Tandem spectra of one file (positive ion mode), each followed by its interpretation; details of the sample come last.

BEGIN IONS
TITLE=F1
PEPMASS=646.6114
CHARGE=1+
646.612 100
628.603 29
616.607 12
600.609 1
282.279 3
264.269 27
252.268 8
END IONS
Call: ceramide; Cer 18:1;O2/24:2; C42H79NO3; [M+H]+. Double-bond positions are not determined. RT = 469 s.
Annotated peaks: 252.268 = C17H34N+; 264.269 = C18H34N+; 282.279 = C18H36NO+; 616.607 = C41H78NO2+ loss of CH2O; 628.603 = C42H78NO2+ loss of H2O; 646.612 = precursor

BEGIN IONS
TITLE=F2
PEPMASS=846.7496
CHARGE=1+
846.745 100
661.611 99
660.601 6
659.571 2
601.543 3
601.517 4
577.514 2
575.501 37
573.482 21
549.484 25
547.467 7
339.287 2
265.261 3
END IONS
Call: Level 3: TG 50:3 | C53H96O6 | [M+NH4]+. RT = 1067 s.
Annotated peaks: 549.484 = C35H65O4+; 575.501 = C37H67O4+; 661.611 = C43H81O4+

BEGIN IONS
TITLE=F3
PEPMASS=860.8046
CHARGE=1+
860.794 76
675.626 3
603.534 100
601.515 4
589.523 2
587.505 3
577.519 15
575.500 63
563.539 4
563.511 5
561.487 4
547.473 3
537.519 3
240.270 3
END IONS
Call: Ion C55H106NO5+, likely [M+NH4]+ of C55H102O5; structure open. Likely class: Glycerolipids. RT = 661 s.
Annotated peaks: 563.539 = C37H71O3+; 575.500 = C37H67O4+; 577.519 = C37H69O4+; 603.534 = C39H71O4+

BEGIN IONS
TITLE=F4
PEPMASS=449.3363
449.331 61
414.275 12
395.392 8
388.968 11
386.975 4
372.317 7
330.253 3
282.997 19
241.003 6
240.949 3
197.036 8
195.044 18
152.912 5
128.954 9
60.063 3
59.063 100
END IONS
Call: Not annotated. RT = 227 s

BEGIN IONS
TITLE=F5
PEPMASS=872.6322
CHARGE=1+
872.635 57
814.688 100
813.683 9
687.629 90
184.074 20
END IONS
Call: [M+H]+ of PS 42:2, C48H90NO10P (rule-based lipid annotation). RT = 461 s.
Annotated peaks: 687.629 = C45H83O4+; 872.635 = precursor

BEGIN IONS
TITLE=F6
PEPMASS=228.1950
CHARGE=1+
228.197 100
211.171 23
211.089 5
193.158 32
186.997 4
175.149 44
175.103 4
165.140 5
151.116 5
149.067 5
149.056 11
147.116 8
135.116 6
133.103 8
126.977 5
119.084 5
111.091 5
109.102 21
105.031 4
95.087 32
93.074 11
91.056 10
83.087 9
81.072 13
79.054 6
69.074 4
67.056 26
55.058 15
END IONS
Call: Composition C13H26NO2+; not identified further. Likely class: Fatty Acyls. RT = 1083 s.
Annotated peaks: 79.054 = C6H7+; 83.087 = C6H11+; 91.056 = C7H7+; 95.087 = C7H11+; 109.102 = C8H13+; 147.116 = C11H15+ loss of C2H11NO2; 175.149 = C13H19+ loss of 2 H2O + NH3; 193.158 = C13H21O+ loss of H2O + NH3; 211.171 = C13H23O2+ loss of NH3; 228.197 = precursor

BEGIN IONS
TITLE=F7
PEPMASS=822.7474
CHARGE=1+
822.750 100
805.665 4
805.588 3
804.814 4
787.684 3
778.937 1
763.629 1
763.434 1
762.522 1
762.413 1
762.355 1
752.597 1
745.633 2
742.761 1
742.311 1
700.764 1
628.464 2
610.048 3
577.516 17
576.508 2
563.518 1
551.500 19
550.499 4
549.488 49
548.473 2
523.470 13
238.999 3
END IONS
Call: Level 3: TG 48:1 | C51H96O6 | [M+NH4]+. RT = 1056 s.
Annotated peaks: 523.470 = C33H63O4+; 549.488 = C35H65O4+; 551.500 = C35H67O4+; 577.516 = C37H69O4+; 822.750 = precursor

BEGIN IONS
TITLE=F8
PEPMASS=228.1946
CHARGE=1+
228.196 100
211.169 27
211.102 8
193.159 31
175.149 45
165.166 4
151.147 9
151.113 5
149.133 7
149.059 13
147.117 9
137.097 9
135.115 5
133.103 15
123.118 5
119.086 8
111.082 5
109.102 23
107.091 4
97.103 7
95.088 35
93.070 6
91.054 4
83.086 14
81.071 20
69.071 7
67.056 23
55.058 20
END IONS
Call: Composition C13H26NO2+; not identified further. Likely class: Fatty Acyls. RT = 1093 s.
Annotated peaks: 69.071 = C5H9+; 81.071 = C6H9+; 83.086 = C6H11+; 91.054 = C7H7+; 93.070 = C7H9+; 97.103 = C7H13+; 109.102 = C8H13+; 111.082 = C7H11O+; 119.086 = C9H11+; 123.118 = C9H15+; 133.103 = C10H13+ loss of C3H13NO2; 147.117 = C11H15+ loss of C2H11NO2; 149.133 = C11H17+ loss of C2H9NO2; 151.113 = C10H15O+ loss of C3H11NO; 175.149 = C13H19+ loss of 2 H2O + NH3; 193.159 = C13H21O+ loss of H2O + NH3; 211.169 = C13H23O2+ loss of NH3; 228.196 = precursor

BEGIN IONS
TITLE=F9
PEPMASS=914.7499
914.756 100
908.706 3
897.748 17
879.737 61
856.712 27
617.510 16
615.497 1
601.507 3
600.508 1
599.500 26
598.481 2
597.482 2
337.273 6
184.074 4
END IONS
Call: Not annotated. RT = 534 s

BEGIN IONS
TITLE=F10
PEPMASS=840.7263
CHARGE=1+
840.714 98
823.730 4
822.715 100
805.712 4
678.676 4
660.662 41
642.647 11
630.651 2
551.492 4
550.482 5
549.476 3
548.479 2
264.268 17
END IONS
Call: Ion C50H98NO8+, likely [M+H]+ of C50H97NO8; structure open. Likely class: Sphingolipids. RT = 534 s.
Annotated peaks: 264.268 = C18H34N+; 550.482 = C34H64NO4+; 660.662 = C44H86NO2+; 678.676 = C44H88NO3+; 822.715 = C50H96NO7+ loss of H2O

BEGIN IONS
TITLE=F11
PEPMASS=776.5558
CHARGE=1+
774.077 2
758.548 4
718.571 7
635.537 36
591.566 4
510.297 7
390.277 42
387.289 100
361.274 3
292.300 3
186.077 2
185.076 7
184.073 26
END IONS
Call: Composition C45H79NO7P+; not identified further. Likely class: Glycerophospholipids. RT = 414 s.
Annotated peaks: 184.073 = C5H15NO4P+; 387.289 = C25H39O3+; 510.297 = C27H45NO6P+

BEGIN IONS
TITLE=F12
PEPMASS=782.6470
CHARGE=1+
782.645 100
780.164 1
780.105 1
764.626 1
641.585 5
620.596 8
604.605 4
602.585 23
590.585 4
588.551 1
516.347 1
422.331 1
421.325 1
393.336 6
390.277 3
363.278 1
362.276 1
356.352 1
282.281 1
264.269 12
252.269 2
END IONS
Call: hexosylceramide; HexCer 18:1;O2/22:1; C46H87NO8; [M+H]+. Double-bond positions are not determined. RT = 470 s.
Annotated peaks: 252.269 = C17H34N+; 264.269 = C18H34N+; 282.281 = C18H36NO+; 356.352 = C22H46NO2+; 393.336 = C25H45O3+; 590.585 = C39H76NO2+; 602.585 = C40H76NO2+; 604.605 = C40H78NO2+; 620.596 = C40H78NO3+; 641.585 = C43H77O3+; 782.645 = precursor

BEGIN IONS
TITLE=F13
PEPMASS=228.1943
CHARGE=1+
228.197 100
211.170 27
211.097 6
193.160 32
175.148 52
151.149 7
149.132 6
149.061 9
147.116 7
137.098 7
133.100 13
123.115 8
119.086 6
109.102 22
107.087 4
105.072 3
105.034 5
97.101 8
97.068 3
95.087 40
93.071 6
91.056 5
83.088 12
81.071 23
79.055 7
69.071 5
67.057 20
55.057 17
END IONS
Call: Composition C13H26NO2+; not identified further. Likely class: Fatty Acyls. RT = 1108 s.
Annotated peaks: 69.071 = C5H9+; 79.055 = C6H7+; 81.071 = C6H9+; 91.056 = C7H7+; 93.071 = C7H9+; 95.087 = C7H11+; 97.101 = C7H13+; 107.087 = C8H11+; 109.102 = C8H13+; 119.086 = C9H11+; 149.132 = C11H17+ loss of C2H9NO2; 151.149 = C11H19+ loss of C2H7NO2; 175.148 = C13H19+ loss of 2 H2O + NH3; 193.160 = C13H21O+ loss of H2O + NH3; 211.170 = C13H23O2+ loss of NH3; 228.197 = precursor

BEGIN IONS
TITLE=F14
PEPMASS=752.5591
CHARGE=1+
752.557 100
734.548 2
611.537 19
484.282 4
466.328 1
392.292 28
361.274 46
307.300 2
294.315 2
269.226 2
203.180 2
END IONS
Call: [M+H]+ of PE O-38:5, C43H78NO7P. RT = 442 s.
Annotated peaks: 203.180 = C15H23+; 294.315 = C20H40N+; 307.300 = C21H39O+; 361.274 = C23H37O3+; 484.282 = C25H43NO6P+; 611.537 = C41H71O3+; 734.548 = C43H77NO6P+ loss of H2O; 752.557 = precursor

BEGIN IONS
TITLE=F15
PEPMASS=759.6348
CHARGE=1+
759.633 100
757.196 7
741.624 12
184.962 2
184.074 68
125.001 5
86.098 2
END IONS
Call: Fragments are those of a sphingomyelin. Mass fits SM 38:1;O2, C43H87N2O6P, as [M+H]+. RT = 427 s.
Annotated peaks: 125.001 = C2H6O4P+; 184.074 = C5H15NO4P+; 741.624 = C43H86N2O5P+ loss of H2O; 759.633 = precursor

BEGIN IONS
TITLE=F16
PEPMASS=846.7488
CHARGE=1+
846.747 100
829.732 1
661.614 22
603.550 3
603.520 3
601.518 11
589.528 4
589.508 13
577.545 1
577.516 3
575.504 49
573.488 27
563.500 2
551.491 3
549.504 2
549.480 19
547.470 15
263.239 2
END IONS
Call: Formula only (level 4): ion C53H100NO6+; adduct uncertain. RT = 650 s.
Annotated peaks: 547.470 = C35H63O4+; 573.488 = C37H65O4+; 575.504 = C37H67O4+; 577.516 = C37H69O4+; 601.518 = C39H69O4+; 661.614 = C43H81O4+; 846.747 = precursor

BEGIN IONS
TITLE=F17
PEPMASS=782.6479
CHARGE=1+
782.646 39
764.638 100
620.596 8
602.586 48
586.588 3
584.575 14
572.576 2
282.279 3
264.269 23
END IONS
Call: Ion C46H88NO8+, likely [M+H]+ of C46H87NO8; structure open. Likely class: Sphingolipids. RT = 447 s.
Annotated peaks: 264.269 = C18H34N+; 584.575 = C40H74NO+; 602.586 = C40H76NO2+; 620.596 = C40H78NO3+; 764.638 = C46H86NO7+ loss of H2O; 782.646 = precursor

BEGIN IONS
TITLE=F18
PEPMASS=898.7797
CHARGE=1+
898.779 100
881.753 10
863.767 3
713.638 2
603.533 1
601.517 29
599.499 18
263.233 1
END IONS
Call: Lipid: TG 54:5 (C57H100O6, [M+NH4]+). RT = 903 s.
Annotated peaks: 599.499 = C39H67O4+; 601.517 = C39H69O4+; 603.533 = C39H71O4+; 881.753 = C57H101O6+ loss of NH3; 898.779 = precursor

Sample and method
Source: Mus musculus
Health: control
Genotype: db/m control
Material: Sciatic Nerve
Method: positive ion mode
Study: Metabolomics Workbench ST000667 - GNPS - Diabetic Microvascular Plasma/Tissue Comparison
